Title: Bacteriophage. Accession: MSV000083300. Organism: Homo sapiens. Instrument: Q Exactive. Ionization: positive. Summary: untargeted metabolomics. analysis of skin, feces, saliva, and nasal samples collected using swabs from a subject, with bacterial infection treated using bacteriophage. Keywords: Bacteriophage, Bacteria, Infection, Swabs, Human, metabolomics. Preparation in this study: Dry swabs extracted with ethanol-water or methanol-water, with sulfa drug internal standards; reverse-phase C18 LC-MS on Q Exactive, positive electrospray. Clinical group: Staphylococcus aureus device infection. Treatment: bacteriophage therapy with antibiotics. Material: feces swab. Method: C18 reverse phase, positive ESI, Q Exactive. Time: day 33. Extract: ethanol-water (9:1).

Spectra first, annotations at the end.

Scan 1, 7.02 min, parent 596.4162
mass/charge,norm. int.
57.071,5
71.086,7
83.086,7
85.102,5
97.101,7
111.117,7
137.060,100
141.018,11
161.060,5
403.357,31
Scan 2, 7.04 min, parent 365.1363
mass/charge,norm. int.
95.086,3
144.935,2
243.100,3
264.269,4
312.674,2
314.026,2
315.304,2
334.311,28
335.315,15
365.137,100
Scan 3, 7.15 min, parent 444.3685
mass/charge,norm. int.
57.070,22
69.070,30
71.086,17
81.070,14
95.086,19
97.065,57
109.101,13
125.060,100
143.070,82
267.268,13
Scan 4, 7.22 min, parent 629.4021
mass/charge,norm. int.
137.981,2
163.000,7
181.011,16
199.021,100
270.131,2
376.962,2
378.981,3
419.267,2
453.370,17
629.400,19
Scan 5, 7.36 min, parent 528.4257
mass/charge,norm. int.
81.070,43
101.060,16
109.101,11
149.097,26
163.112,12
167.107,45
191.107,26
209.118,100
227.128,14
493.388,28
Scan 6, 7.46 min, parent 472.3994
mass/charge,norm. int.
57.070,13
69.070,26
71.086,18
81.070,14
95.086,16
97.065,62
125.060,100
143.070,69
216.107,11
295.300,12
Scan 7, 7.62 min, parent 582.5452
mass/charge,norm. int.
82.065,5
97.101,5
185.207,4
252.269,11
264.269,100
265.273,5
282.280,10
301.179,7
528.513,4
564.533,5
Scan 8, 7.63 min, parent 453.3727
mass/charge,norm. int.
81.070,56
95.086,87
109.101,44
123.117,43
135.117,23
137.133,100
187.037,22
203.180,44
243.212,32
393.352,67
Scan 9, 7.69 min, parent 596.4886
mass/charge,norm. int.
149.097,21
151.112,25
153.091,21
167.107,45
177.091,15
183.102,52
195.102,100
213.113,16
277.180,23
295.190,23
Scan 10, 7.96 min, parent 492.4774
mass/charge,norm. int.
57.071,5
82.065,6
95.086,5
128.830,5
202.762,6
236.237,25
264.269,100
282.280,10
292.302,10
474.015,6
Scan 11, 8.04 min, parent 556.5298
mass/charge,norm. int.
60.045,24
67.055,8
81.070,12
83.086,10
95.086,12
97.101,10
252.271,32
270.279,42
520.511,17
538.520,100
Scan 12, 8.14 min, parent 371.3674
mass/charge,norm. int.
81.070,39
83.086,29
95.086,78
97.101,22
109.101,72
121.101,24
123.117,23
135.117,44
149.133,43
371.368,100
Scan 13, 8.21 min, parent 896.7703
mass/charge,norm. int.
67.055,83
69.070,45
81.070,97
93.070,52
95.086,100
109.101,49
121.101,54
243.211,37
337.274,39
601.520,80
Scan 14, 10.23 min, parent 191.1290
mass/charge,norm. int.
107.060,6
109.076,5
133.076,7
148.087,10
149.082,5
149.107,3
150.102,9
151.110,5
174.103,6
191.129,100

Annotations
1 (596.4162): Likely formula C33H54O8 ([M+NH4]+, ion C33H58NO8+).
Annotated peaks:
403.357 = C27H47O2+
161.060 = C10H9O2+
141.018 = C6H5O4+
137.060 = C8H9O2+
111.117 = C8H15+
97.101 = C7H13+
85.102 = C6H13+
83.086 = C6H11+
71.086 = C5H11+
57.071 = C4H9+
2 (365.1363): Not annotated.
3 (444.3685): Likely formula C25H46O5 ([M+NH4]+, ion C25H50NO5+).
Annotated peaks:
267.268 = C18H35O+
143.070 = C7H11O3+
125.060 = C7H9O2+
109.101 = C8H13+
97.065 = C6H9O+
95.086 = C7H11+
81.070 = C6H9+
71.086 = C5H11+
69.070 = C5H9+
57.070 = C4H9+
4 (629.4021): Likely formula C35H58O8 ([M+Na]+, ion C35H58NaO8+).
Annotated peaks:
629.400 = C35H58NaO8+ (precursor)
453.370 = C29H50NaO2+
199.021 = C6H8NaO6+
181.011 = C6H6NaO5+
163.000 = C6H4NaO4+
Candidates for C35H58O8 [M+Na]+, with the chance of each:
Cc1c(C)c2c(c(C)c1OC1OC(C(=O)O)C(O)C(O)C1O)CCC(C)(CCCC(C)CCCC(C)CCCC(C)C)O2 (in silico) (0.14)
something else (0.86)
5 (528.4257): Likely formula C30H54O6 ([M+NH4]+, ion C30H58NO6+).
Annotated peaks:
493.388 = C30H53O5+
227.128 = C12H19O4+
209.118 = C12H17O3+
191.107 = C12H15O2+
167.107 = C10H15O2+
163.112 = C11H15O+
149.097 = C10H13O+
109.101 = C8H13+
101.060 = C5H9O2+
81.070 = C6H9+
6 (472.3994): The ion is C27H54NO5+.
Annotated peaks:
295.300 = C20H39O+
143.070 = C7H11O3+
125.060 = C7H9O2+
97.065 = C6H9O+
95.086 = C7H11+
81.070 = C6H9+
71.086 = C5H11+
69.070 = C5H9+
57.070 = C4H9+
7 (582.5452): Lipid Cer 36:1;O3 (C36H71NO4, [M+H]+); chains and positions are not fixed.
Annotated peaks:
528.513 = C36H66NO+
282.280 = C18H36NO+
264.269 = C18H34N+
252.269 = C17H34N+
97.101 = C7H13+
82.065 = C5H8N+
8 (453.3727): The ion is C31H49O2+.
Annotated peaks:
393.352 = C29H45+
243.212 = C18H27+
203.180 = C15H23+
137.133 = C10H17+
135.117 = C10H15+
123.117 = C9H15+
109.101 = C8H13+
95.086 = C7H11+
81.070 = C6H9+
9 (596.4886): Likely formula C35H62O6 ([M+NH4]+, ion C35H66NO6+).
Annotated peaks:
295.190 = C17H27O4+
277.180 = C17H25O3+
213.113 = C11H17O4+
195.102 = C11H15O3+
183.102 = C10H15O3+
177.091 = C11H13O2+
167.107 = C10H15O2+
153.091 = C9H13O2+
151.112 = C10H15O+
149.097 = C10H13O+
10 (492.4774): ceramide; Cer 18:1;O2/14:0; C32H63NO3; [M+H-H2O]+.
Annotated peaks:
282.280 = C18H36NO+
264.269 = C18H34N+
236.237 = C16H30N+
95.086 = C7H11+
82.065 = C5H8N+
57.071 = C4H9+
11 (556.5298): Likely formula C34H69NO4 ([M+H]+, ion C34H70NO4+).
Annotated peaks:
538.520 = C34H68NO3+
520.511 = C34H66NO2+
270.279 = C17H36NO+
97.101 = C7H13+
95.086 = C7H11+
83.086 = C6H11+
81.070 = C6H9+
67.055 = C5H7+
60.045 = C2H6NO+
12 (371.3674): The ion is C27H47+.
Annotated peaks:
371.368 = C27H47+ (precursor)
149.133 = C11H17+
135.117 = C10H15+
123.117 = C9H15+
121.101 = C9H13+
109.101 = C8H13+
97.101 = C7H13+
95.086 = C7H11+
83.086 = C6H11+
81.070 = C6H9+
13 (896.7703): Level 3: TG 54:6 | C57H98O6 | [M+NH4]+.
Annotated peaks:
601.520 = C39H69O4+
337.274 = C21H37O3+
243.211 = C18H27+
121.101 = C9H13+
109.101 = C8H13+
95.086 = C7H11+
93.070 = C7H9+
81.070 = C6H9+
69.070 = C5H9+
67.055 = C5H7+
14 (191.1290): The ion is C10H15N4+.
Annotated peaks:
191.129 = C10H15N4+ (precursor)
174.103 = C10H12N3+
151.110 = C8H13N3+•
150.102 = C8H12N3+
149.107 = C9H13N2+
149.082 = C7H9N4+
148.087 = C8H10N3+
133.076 = C8H9N2+
109.076 = C6H9N2+
107.060 = C6H7N2+
